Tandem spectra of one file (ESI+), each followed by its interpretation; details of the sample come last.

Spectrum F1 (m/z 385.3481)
> 385.349 (100%) <C27H45O+ precursor>
> 367.336 (27%) <C27H43+ (H2O lost)>
> 324.326 (23%)
> 159.117 (9%) <C12H15+>
> 101.060 (6%)
> 95.086 (5%) <C7H11+>
> 177.127 (5%) <C12H17O+>
> 109.101 (4%) <C8H13+>
> 123.117 (3%) <C9H15+>
> 255.210 (3%) <C19H27+ (C8H18O lost)>
> 247.243 (3%) <C18H31+ (C9H14O lost)>
> 173.132 (3%) <C13H17+>
> 135.117 (3%) <C10H15+>
> 97.101 (3%) <C7H13+>
> 241.194 (2%)
> 123.080 (2%) <C8H11O+>
> 149.132 (2%) <C11H17+>
> 109.065 (2%) <C7H9O+>
Call: Composition C27H45O+; not identified further. Eluted at 1821 s.
Chance of each structure: 0.30 Previtamin D3, CC1=C(C=CC2=CCCC3(C)C2CCC3C(C)CCCC(C)C)CC(O)CC1 as [M+H]+; 0.11 5Alpha-Cholestan-3Beta-Ol-6-One, CC(C)CCCC(C)C1CCC2C3CC(=O)C4CC(O)CCC4(C)C3CCC12C as [M+H-H2O]+; 0.06 4beta-hydroxy-cholesterol (LMST01010014), CC(C)CCCC(C)C1CCC2C3CC=C4C(O)C(O)CCC4(C)C3CCC12C as [M+H-H2O]+; 0.06 CC(C)CCCC(C)C1CCC2C3CC=C4CC(O)CC(O)C4(C)C3CCC12C as [M+H-H2O]+; 0.47 something else

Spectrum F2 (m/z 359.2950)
> 95.086 (100%) <C7H11+>
> 109.101 (68%) <C8H13+>
> 318.856 (49%)
> 105.070 (33%) <C8H9+>
> 123.117 (32%) <C9H15+>
> 97.101 (24%) <C7H13+>
> 121.065 (15%) <C8H9O+>
> 137.132 (11%) <C10H17+>
> 239.236 (11%) <C16H31O+ (C8H8O lost)>
> 269.966 (9%)
> 111.117 (7%) <C8H15+>
> 328.851 (7%)
> 229.923 (5%)
> 151.148 (5%) <C11H19+>
> 221.226 (4%) <C16H29+ (C8H10O2 lost)>
> 103.054 (4%)
> 267.967 (4%)
> 165.164 (3%)
Call: Composition C24H39O2+; not identified further. Eluted at 1907 s.
Chance of each structure: 0.13 1-Phenyloctadecane-1,3-dione, CCCCCCCCCCCCCCCC(=O)CC(=O)c1ccccc1 as [M+H]+; 0.04 [(2R)-2-hydroxy-2-phenylethyl] hexadecanoate, CCCCCCCCCCCCCCCC(=O)OCC(O)c1ccccc1 as [M+H-H2O]+; 0.03 (4-ethenylphenyl) hexadecanoate, C=Cc1ccc(OC(=O)CCCCCCCCCCCCCCC)cc1 as [M+H]+; 0.03 [(Z)-2-phenylethenyl] hexadecanoate, CCCCCCCCCCCCCCCC(=O)OC=Cc1ccccc1 as [M+H]+ (in silico); 0.77 something else

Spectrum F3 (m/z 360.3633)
> 360.363 (100%) <C25H46N+ precursor>
> 268.300 (32%) <C18H38N+ (C7H8 lost)>
> 91.054 (19%) <C7H7+>
> 119.086 (8%) <C9H11+>
> 269.304 (4%)
> 240.269 (2%) <C16H34N+ (C9H12 lost)>
> 92.058 (1%)
Call: Cetalkonium, CCCCCCCCCCCCCCCC[N+](C)(C)Cc1ccccc1 or a close isomer (C25H46N, [M]+). Likely class: Benzene and substituted derivatives. Eluted at 1307 s.
Chance of each structure for C25H46N [M]+: 0.48 Cetalkonium, CCCCCCCCCCCCCCCC[N+](C)(C)Cc1ccccc1; 0.52 something else

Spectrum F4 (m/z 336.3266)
> 319.300 (100%) <C22H39O+ (NH3 lost)>
> 336.326 (89%) <C22H42NO+ precursor>
> 301.289 (56%) <C22H37+ (H2O + NH3 lost)>
> 109.101 (19%) <C8H13+>
> 95.086 (17%) <C7H11+>
> 123.117 (16%) <C9H15+>
> 97.101 (12%) <C7H13+>
> 135.117 (11%) <C10H15+>
> 128.107 (10%) <C7H14NO+>
> 142.123 (10%) <C8H16NO+ (C14H26 lost)>
> 111.117 (9%) <C8H15+>
> 137.133 (9%) <C10H17+ (C12H25NO lost)>
> 121.101 (9%) <C9H13+>
> 149.133 (9%) <C11H17+ (C11H25NO lost)>
> 114.091 (8%) <C6H12NO+>
> 156.138 (8%) <C9H18NO+ (C13H24 lost)>
> 175.148 (8%) <C13H19+ (C9H23NO lost)>
> 161.132 (7%) <C12H17+ (C10H25NO lost)>
Call: Composition C22H42NO+; not identified further. Eluted at 1756 s.

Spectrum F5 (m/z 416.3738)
> 132.102 (100%) <C6H14NO2+>
> 416.374 (99%) <C24H50NO4+ precursor>
> 311.295 (70%) <C20H39O2+ (C4H11NO2 lost)>
> 114.092 (4%)
> 150.113 (4%)
> 303.147 (2%)
> 188.164 (2%)
> 302.145 (1%)
Call: Composition C24H50NO4+; not identified further. Likely class: Fatty Acyls. Eluted at 1789 s.

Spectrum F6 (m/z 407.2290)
> 136.972 (100%) <C3H5O2S2+>
> 111.117 (74%) <C8H15+>
> 182.978 (27%) <C4H7O4S2+>
> 164.967 (13%) <C4H5O3S2+>
> 108.978 (10%) <C2H5OS2+>
> 106.962 (4%)
> 92.983 (3%)
> 295.103 (2%)
> 109.101 (1%)
> 353.737 (1%)
> 164.140 (1%)
Call: Ion C20H39O4S2+, likely [M+H]+ of C20H38O4S2; structure open. Eluted at 1707 s.
Chance of each structure for C20H38O4S2 [M+H]+: 0.14 CCCCC(CC)COC(=O)CSSCC(=O)OCC(CC)CCCC; 0.12 CC(C)CCCCCOC(=O)CSSCC(=O)OCCCCCC(C)C; 0.06 octyl 2-[(2-octoxy-2-oxoethyl)disulfanyl]acetate, CCCCCCCCOC(=O)CSSCC(=O)OCCCCCCCC; 0.68 something else

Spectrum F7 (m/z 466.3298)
> 294.316 (100%) <C20H40N+ (C3H9O6P lost)>
> 312.326 (41%) <C20H42NO+ (C3H7O5P lost)>
> 466.328 (20%) <C23H49NO6P+ precursor>
> 448.318 (19%) <C23H47NO5P+ (H2O lost)>
> 392.292 (12%) <C20H43NO4P+ (C3H6O2 lost)>
> 155.011 (4%) <C3H8O5P+>
> 142.026 (1%)
Call: Ion C23H49NO6P+, likely [M+H]+ of C23H48NO6P; structure open. Likely class: Glycerophospholipids. Eluted at 1544 s.

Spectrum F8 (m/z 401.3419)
> 383.331 (100%) <C27H43O+ (H2O lost)>
> 401.341 (61%) <C27H45O2+ precursor>
> 365.320 (26%) <C27H41+ (2 H2O lost)>
> 175.112 (14%) <C12H15O+>
> 95.086 (10%) <C7H11+>
> 355.336 (10%) <C26H43+ (CH2O2 lost)>
> 271.206 (10%) <C19H27O+ (C8H18O lost)>
> 329.284 (9%) <C23H37O+ (C4H8O lost)>
> 257.190 (9%) <C18H25O+ (C9H20O lost)>
> 229.159 (8%) <C16H21O+ (C11H24O lost)>
> 189.127 (8%) <C13H17O+>
> 325.289 (7%) <C24H37+ (C3H8O2 lost)>
> 217.159 (7%) <C15H21O+ (C12H24O lost)>
> 109.101 (7%) <C8H13+>
> 203.143 (6%) <C14H19O+ (C13H26O lost)>
> 159.117 (5%) <C12H15+>
> 123.117 (5%) <C9H15+>
> 147.117 (5%) <C11H15+>
Call: Composition C27H45O2+; not identified further. Likely class: Steroids and steroid derivatives. Eluted at 1916 s.

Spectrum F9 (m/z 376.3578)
> 376.357 (100%) <C25H46NO+ precursor>
> 284.295 (15%) <C18H38NO+ (C7H8 lost)>
> 268.299 (13%) <C18H38N+ (C7H8O lost)>
> 91.054 (6%) <C7H7+>
> 321.029 (2%)
> 320.112 (1%)
> 147.020 (1%)
Call: Ion C25H46NO+, likely [M]+ of C25H46NO; structure open. Likely class: Benzene and substituted derivatives. Eluted at 1194 s.
Chance of each structure for C25H46NO [M]+: 0.46 benzyl-(2-hydroxyhexadecyl)-dimethylazanium, CCCCCCCCCCCCCCC(O)C[N+](C)(C)Cc1ccccc1; 0.54 something else

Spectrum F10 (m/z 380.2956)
> 380.295 (100%) <C26H38NO+ precursor>
> 268.170 (43%) <C18H22NO+ (C8H16 lost)>
> 324.232 (31%) <C22H30NO+ (C4H8 lost)>
> 212.107 (16%) <C14H14NO+ (C12H24 lost)>
> 321.210 (2%)
> 339.221 (1%)
Call: Ion C26H38NO+, likely [M+H]+ of C26H37NO; structure open. Eluted at 1498 s.
Chance of each structure for C26H37NO [M+H]+: 0.22 2-phenyl-N-(2,4,6-tritert-butylphenyl)acetamide, CC(C)(C)c1cc(C(C)(C)C)c(NC(=O)Cc2ccccc2)c(C(C)(C)C)c1; 0.04 Cc1ccc(C(=O)Nc2c(C(C)(C)C)cc(C(C)(C)C)cc2C(C)(C)C)cc1 (in silico); 0.74 something else

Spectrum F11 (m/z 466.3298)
> 294.316 (100%) <C20H40N+ (C3H9O6P lost)>
> 312.326 (44%) <C20H42NO+ (C3H7O5P lost)>
> 466.329 (20%) <C23H49NO6P+ precursor>
> 448.319 (20%) <C23H47NO5P+ (H2O lost)>
> 392.293 (12%) <C20H43NO4P+ (C3H6O2 lost)>
> 155.011 (4%) <C3H8O5P+>
> 142.026 (2%)
Call: Ion C23H49NO6P+, likely [M+H]+ of C23H48NO6P; structure open. Likely class: Glycerophospholipids. Eluted at 1480 s.

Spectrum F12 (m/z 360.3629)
> 119.086 (100%) <C9H11+>
> 360.363 (61%) <C25H46N+ precursor>
> 240.268 (27%) <C16H34N+ (C9H12 lost)>
> 136.112 (13%) <C9H14N+>
> 91.054 (8%) <C7H7+>
> 268.300 (5%) <C18H38N+ (C7H8 lost)>
> 242.284 (3%)
> 117.070 (1%)
Call: Composition C25H46N+; not identified further. Likely class: Benzene and substituted derivatives. Eluted at 1217 s.

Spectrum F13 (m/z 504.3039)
> 461.264 (100%) <C21H43NaO7P+ (C2H5N lost)>
> 311.294 (20%)
> 443.253 (13%) <C21H41NaO6P+ (C2H7NO lost)>
> 341.305 (10%) <C21H41O3+ (C2H7NNaO4P lost)>
> 504.304 (6%) <C23H48NNaO7P+ precursor>
> 120.966 (3%)
> 195.003 (3%) <C3H9NaO6P+>
> 145.998 (2%) <C2H6NNaO3P+>
> 164.008 (2%) <C2H8NNaO4P+>
> 445.269 (2%)
> 381.297 (2%) <C21H42NaO4+ (C2H6NO3P lost)>
Call: LPE 18:0, C23H48NO7P, [M+Na]+ (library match). (lysophosphatidylethanolamine). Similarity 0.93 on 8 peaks. Eluted at 1361 s.

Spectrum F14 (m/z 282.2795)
> 282.279 (100%) <C18H36NO+ precursor>
> 247.242 (35%) <C18H31+ (H2O + NH3 lost)>
> 265.252 (30%) <C18H33O+ (NH3 lost)>
> 97.101 (16%) <C7H13+ (C11H23NO lost)>
> 114.091 (12%) <C6H12NO+ (C12H24 lost)>
> 135.117 (12%) <C10H15+ (C8H21NO lost)>
> 149.132 (12%) <C11H17+ (C7H19NO lost)>
> 111.117 (11%) <C8H15+ (C10H21NO lost)>
> 95.086 (10%) <C7H11+ (C11H25NO lost)>
> 128.107 (9%) <C7H14NO+ (C11H22 lost)>
> 109.101 (9%) <C8H13+ (C10H23NO lost)>
> 121.101 (8%) <C9H13+ (C9H23NO lost)>
> 163.148 (7%)
> 100.076 (7%) <C5H10NO+ (C13H26 lost)>
> 142.123 (6%) <C8H16NO+ (C10H20 lost)>
> 111.080 (6%) <C7H11O+ (C11H25N lost)>
> 125.096 (5%) <C8H13O+ (C10H23N lost)>
> 156.138 (5%) <C9H18NO+ (C9H18 lost)>
Call: [M+H]+ of FA 18:1 amide, C18H35NO; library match, given at the level the spectrum supports. (fatty acid amide). Eluted at 1381 s.

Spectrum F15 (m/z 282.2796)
> 282.279 (100%) <C18H36NO+ precursor>
> 247.242 (27%) <C18H31+ (H2O + NH3 lost)>
> 265.252 (24%) <C18H33O+ (NH3 lost)>
> 97.101 (11%) <C7H13+ (C11H23NO lost)>
> 135.117 (10%) <C10H15+ (C8H21NO lost)>
> 114.091 (9%) <C6H12NO+ (C12H24 lost)>
> 149.132 (9%) <C11H17+ (C7H19NO lost)>
> 95.086 (8%) <C7H11+ (C11H25NO lost)>
> 111.117 (8%) <C8H15+ (C10H21NO lost)>
> 128.107 (8%) <C7H14NO+ (C11H22 lost)>
> 109.101 (7%) <C8H13+ (C10H23NO lost)>
> 121.101 (7%) <C9H13+ (C9H23NO lost)>
> 163.148 (6%)
> 142.123 (5%) <C8H16NO+ (C10H20 lost)>
> 100.076 (5%) <C5H10NO+ (C13H26 lost)>
> 125.096 (4%) <C8H13O+ (C10H23N lost)>
> 111.081 (4%) <C7H11O+ (C11H25N lost)>
> 123.117 (4%) <C9H15+ (C9H21NO lost)>
Call: [M+H]+ of FA 18:1 amide, C18H35NO; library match, given at the level the spectrum supports. Class: fatty acid amide. Eluted at 1320 s.

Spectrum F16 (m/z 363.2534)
> 149.023 (100%) <C8H5O3+>
> 270.307 (19%)
> 95.086 (13%) <C7H11+>
> 322.851 (13%)
> 123.116 (12%) <C9H15+>
> 307.107 (12%)
> 109.101 (11%) <C8H13+>
> 320.145 (10%)
> 269.304 (9%)
> 147.116 (6%)
> 273.130 (6%)
> 242.819 (6%)
> 195.139 (6%)
> 160.853 (6%)
> 317.194 (6%)
> 178.909 (6%)
> 125.059 (6%) <C7H9O2+>
> 141.829 (6%)
Call: Composition C22H35O4+; not identified further. Likely class: Benzene and substituted derivatives. Eluted at 1445 s.

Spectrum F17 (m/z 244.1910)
> 163.148 (100%) <C12H19+ (CH7NO3 lost)>
> 181.159 (68%) <C12H21O+ (CH5NO2 lost)>
> 97.101 (41%) <C7H13+ (C6H13NO3 lost)>
> 121.101 (27%) <C9H13+ (C4H13NO3 lost)>
> 107.086 (17%) <C8H11+ (C5H15NO3 lost)>
> 95.086 (17%) <C7H11+ (C6H15NO3 lost)>
> 111.081 (12%) <C7H11O+ (C6H15NO2 lost)>
> 227.164 (11%) <C13H23O3+ (NH3 lost)>
> 111.117 (9%) <C8H15+ (C5H11NO3 lost)>
> 198.185 (9%) <C12H24NO+ (CH2O2 lost)>
> 125.096 (8%) <C8H13O+ (C5H13NO2 lost)>
> 93.070 (7%) <C7H9+ (C6H17NO3 lost)>
> 97.065 (7%) <C6H9O+ (C7H17NO2 lost)>
> 123.117 (6%) <C9H15+ (C4H11NO3 lost)>
> 109.101 (6%) <C8H13+ (C5H13NO3 lost)>
> 135.117 (5%) <C10H15+ (C3H11NO3 lost)>
> 114.092 (5%) <C6H12NO+ (C7H14O2 lost)>
> 139.112 (5%) <C9H15O+ (C4H11NO2 lost)>
Call: Composition C13H26NO3+; not identified further. Eluted at 1543 s.

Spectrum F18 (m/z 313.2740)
> 313.274 (100%) <C19H37O3+ precursor>
> 257.248 (13%) <C16H33O2+ (C3H4O lost)>
> 95.086 (11%) <C7H11+>
> 109.101 (9%) <C8H13+>
> 123.117 (5%) <C9H15+ (C10H22O3 lost)>
> 239.237 (4%) <C16H31O+ (C3H6O2 lost)>
> 97.101 (4%) <C7H13+>
> 137.132 (2%) <C10H17+ (C9H20O3 lost)>
> 111.117 (1%) <C8H15+>
> 103.076 (1%) <C5H11O2+>
> 91.054 (1%) <C7H7+>
> 271.166 (1%)
> 111.044 (1%) <C6H7O2+>
> 129.055 (1%) <C6H9O3+ (C13H28 lost)>
> 125.133 (1%) <C9H17+ (C10H20O3 lost)>
> 151.148 (1%) <C11H19+ (C8H18O3 lost)>
> 183.101 (1%)
> 165.164 (1%) <C12H21+ (C7H16O3 lost)>
Call: Composition C19H37O3+; not identified further. Likely class: Glycerolipids. Eluted at 1351 s.

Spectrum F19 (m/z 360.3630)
> 360.362 (100%) <C25H46N+ precursor>
> 268.300 (15%) <C18H38N+ (C7H8 lost)>
> 91.054 (8%) <C7H7+>
> 119.086 (6%) <C9H11+>
> 320.855 (4%)
> 240.268 (1%) <C16H34N+ (C9H12 lost)>
> 269.304 (1%)
> 330.849 (1%)
> 269.966 (1%)
> 229.923 (1%)
Call: Cetalkonium, CCCCCCCCCCCCCCCC[N+](C)(C)Cc1ccccc1 or a close isomer (C25H46N, [M]+). Likely class: Benzene and substituted derivatives. Eluted at 1625 s.
Chance of each structure for C25H46N [M]+: 0.46 Cetalkonium, CCCCCCCCCCCCCCCC[N+](C)(C)Cc1ccccc1; 0.54 something else

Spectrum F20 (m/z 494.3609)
> 322.347 (100%) <C22H44N+ (C3H9O6P lost)>
> 340.357 (42%) <C22H46NO+ (C3H7O5P lost)>
> 476.349 (19%) <C25H51NO5P+ (H2O lost)>
> 494.360 (19%) <C25H53NO6P+ precursor>
> 420.323 (13%) <C22H47NO4P+ (C3H6O2 lost)>
> 155.010 (4%)
> 142.026 (1%)
Call: Lipid LPE O-20:1 (C25H52NO6P, [M+H]+); chains and positions are not fixed. Eluted at 1832 s.

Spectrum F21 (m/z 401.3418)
> 383.331 (100%) <C27H43O+ (H2O lost)>
> 401.342 (51%) <C27H45O2+ precursor>
> 311.295 (19%) <C20H39O2+ (C7H6 lost)>
> 312.298 (11%)
> 175.112 (10%) <C12H15O+>
> 365.320 (8%) <C27H41+ (2 H2O lost)>
> 95.086 (7%) <C7H11+>
> 177.127 (5%) <C12H17O+>
> 207.211 (4%)
> 157.101 (3%)
> 355.336 (3%)
> 109.101 (2%)
> 271.206 (2%)
> 123.117 (2%)
> 315.268 (2%)
> 253.195 (2%)
> 135.117 (2%)
> 189.128 (2%)
Call: Composition C27H45O2+; not identified further. Likely class: Steroids and steroid derivatives. Eluted at 1618 s.

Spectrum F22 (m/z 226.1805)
> 226.180 (100%) <C13H24NO2+ precursor>
> 173.132 (51%) <C13H17+ (2 H2O + NH3 lost)>
> 209.153 (30%) <C13H21O2+ (NH3 lost)>
> 163.148 (26%) <C12H19+ (CH5NO2 lost)>
> 208.169 (24%) <C13H22NO+ (H2O lost)>
> 191.143 (19%) <C13H19O+ (H2O + NH3 lost)>
> 95.086 (17%) <C7H11+ (C6H13NO2 lost)>
> 107.086 (17%) <C8H11+ (C5H13NO2 lost)>
> 180.175 (17%) <C12H22N+ (CH2O2 lost)>
> 131.086 (11%) <C10H11+ (C3H13NO2 lost)>
> 149.132 (9%) <C11H17+ (C2H7NO2 lost)>
> 121.101 (8%) <C9H13+ (C4H11NO2 lost)>
> 181.159 (7%) <C12H21O+ (CH3NO lost)>
> 147.117 (6%) <C11H15+ (C2H9NO2 lost)>
> 93.070 (6%) <C7H9+ (C6H15NO2 lost)>
> 198.185 (6%) <C12H24NO+ (CO lost)>
> 111.080 (4%) <C7H11O+ (C6H13NO lost)>
> 167.154 (4%)
Call: Composition C13H24NO2+; not identified further. Eluted at 1474 s.

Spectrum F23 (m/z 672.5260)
> 133.086 (100%) <C6H13O3+>
> 177.112 (34%) <C8H17O4+>
> 117.091 (11%) <C6H13O2+>
> 221.138 (7%) <C10H21O5+>
> 285.277 (6%)
> 97.101 (5%) <C7H13+>
> 131.070 (4%) <C6H11O3+>
> 489.352 (4%)
> 241.254 (3%)
> 329.306 (3%)
> 111.117 (3%)
> 175.096 (3%)
> 109.065 (3%)
> 613.352 (3%)
> 655.501 (3%)
> 459.281 (3%)
> 135.101 (2%)
> 197.227 (2%)
Call: Ion C34H74NO11+, likely [M+NH4]+ of C34H70O11; structure open. Likely class: Organooxygen compounds. Eluted at 1236 s.
Chance of each structure for C34H70O11 [M+NH4]+: 0.49 CCCCCCCCCCCCCCOCCOCCOCCOCCOCCOCCOCCOCCOCCOCCO; 0.51 something else

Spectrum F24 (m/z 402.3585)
> 174.149 (100%) <C9H20NO2+>
> 269.247 (73%) <C17H33O2+ (C6H15NO2 lost)>
> 402.358 (65%) <C23H48NO4+ precursor>
> 156.138 (19%) <C9H18NO+>
> 283.263 (15%) <C18H35O2+ (C5H13NO2 lost)>
> 384.347 (4%) <C23H46NO3+ (H2O lost)>
> 98.097 (4%) <C6H12N+>
> 116.107 (3%)
> 192.159 (1%)
> 109.101 (1%)
> 211.206 (1%)
> 95.086 (1%)
> 114.091 (1%)
Call: Ion C23H48NO4+, likely [M+H]+ of C23H47NO4; structure open. Eluted at 1495 s.

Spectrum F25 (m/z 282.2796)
> 282.279 (100%) <C18H36NO+ precursor>
> 200.201 (15%) <C12H26NO+ (C6H10 lost)>
> 264.268 (14%) <C18H34N+ (H2O lost)>
> 252.268 (14%) <C17H34N+ (CH2O lost)>
> 95.086 (5%) <C7H11+ (C11H25NO lost)>
> 97.101 (3%) <C7H13+ (C11H23NO lost)>
> 109.101 (3%) <C8H13+ (C10H23NO lost)>
> 121.101 (3%) <C9H13+ (C9H23NO lost)>
> 93.070 (2%) <C7H9+ (C11H27NO lost)>
> 135.117 (2%) <C10H15+ (C8H21NO lost)>
> 107.086 (2%) <C8H11+ (C10H25NO lost)>
> 111.117 (1%) <C8H15+ (C10H21NO lost)>
> 266.019 (1%)
> 149.132 (1%) <C11H17+ (C7H19NO lost)>
> 123.116 (1%) <C9H15+ (C9H21NO lost)>
> 96.081 (1%) <C6H10N+ (C12H26O lost)>
> 247.242 (1%) <C18H31+ (H2O + NH3 lost)>
> 114.092 (1%) <C6H12NO+ (C12H24 lost)>
Call: Composition C18H36NO+; not identified further. Eluted at 1234 s.

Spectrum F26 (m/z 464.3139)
> 292.300 (100%) <C20H38N+ (C3H9O6P lost)>
> 310.310 (50%) <C20H40NO+ (C3H7O5P lost)>
> 464.312 (24%) <C23H47NO6P+ precursor>
> 446.302 (24%) <C23H45NO5P+ (H2O lost)>
> 390.277 (14%) <C20H41NO4P+ (C3H6O2 lost)>
> 155.010 (4%) <C3H8O5P+>
> 142.026 (2%)
> 173.021 (2%)
> 109.101 (1%)
> 95.086 (1%)
> 98.984 (1%)
> 171.138 (1%)
> 198.052 (1%)
Call: Lipid LPE O-18:2 (C23H46NO6P, [M+H]+); chains and positions are not fixed. Eluted at 1239 s.

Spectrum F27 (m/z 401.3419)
> 401.341 (100%) <C27H45O2+ precursor>
> 383.331 (73%) <C27H43O+ (H2O lost)>
> 177.127 (26%) <C12H17O+>
> 97.065 (18%) <C6H9O+>
> 365.320 (16%) <C27H41+ (2 H2O lost)>
> 311.295 (7%)
> 271.205 (7%) <C19H27O+ (C8H18O lost)>
> 257.190 (6%) <C18H25O+ (C9H20O lost)>
> 207.210 (6%) <C15H27+ (C12H18O2 lost)>
> 95.086 (5%) <C7H11+>
> 149.096 (4%) <C10H13O+>
> 229.159 (4%) <C16H21O+ (C11H24O lost)>
> 287.273 (4%) <C21H35+ (C6H10O2 lost)>
> 175.112 (4%) <C12H15O+>
> 109.101 (4%) <C8H13+>
> 253.195 (3%)
> 215.143 (3%)
> 312.298 (3%)
Call: Formula C27H44O2, ion [M+H]+. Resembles 7-alpha-hydroxy-4-cholesten-3-one (CC(C)CCCC(C)C1CCC2C3C(O)CC4=CC(=O)CCC4(C)C3CCC12C) but not peak for peak; possibly an isomer. Ambiguous: 7alpha-Hydroxy-4-cholesten-3-one (CC(C)CCCC(C)C1CCC2C3C(O)C=C4CC(=O)CCC4(C)C3CCC12C) fits too. Compound class: Lipids and lipid-like molecules > Steroids and steroid derivatives. Eluted at 1715 s.

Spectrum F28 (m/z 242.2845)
> 225.257 (100%) <C16H33+ (NH3 lost)>
> 224.207 (57%)
> 200.074 (12%)
> 182.087 (8%)
> 207.221 (8%)
> 110.063 (7%)
> 199.049 (6%)
> 111.108 (6%)
> 201.109 (6%)
> 213.120 (6%)
> 208.263 (3%)
> 168.106 (3%)
> 178.172 (3%)
> 158.135 (2%)
> 149.169 (2%)
> 180.105 (2%)
Call: Composition C16H36N+; not identified further. Eluted at 1538 s.

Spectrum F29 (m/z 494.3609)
> 322.347 (100%) <C22H44N+ (C3H9O6P lost)>
> 340.357 (40%) <C22H46NO+ (C3H7O5P lost)>
> 494.359 (19%) <C25H53NO6P+ precursor>
> 476.349 (19%) <C25H51NO5P+ (H2O lost)>
> 420.323 (11%) <C22H47NO4P+ (C3H6O2 lost)>
> 155.011 (5%) <C3H8O5P+>
> 142.026 (1%)
Call: Lipid LPE O-20:1 (C25H52NO6P, [M+H]+); chains and positions are not fixed. Eluted at 1899 s.

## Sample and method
Organism: Homo sapiens
MS platform: LTQ Orbitrap Velos
Strain: Calu-3
Treatment: mock infection
Method: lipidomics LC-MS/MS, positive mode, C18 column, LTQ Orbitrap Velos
Time: 12 h
Material: cultured lung cells, lipid extract
Extract: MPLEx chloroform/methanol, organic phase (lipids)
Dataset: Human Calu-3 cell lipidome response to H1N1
Tags: omics, lipidomics, H7N9
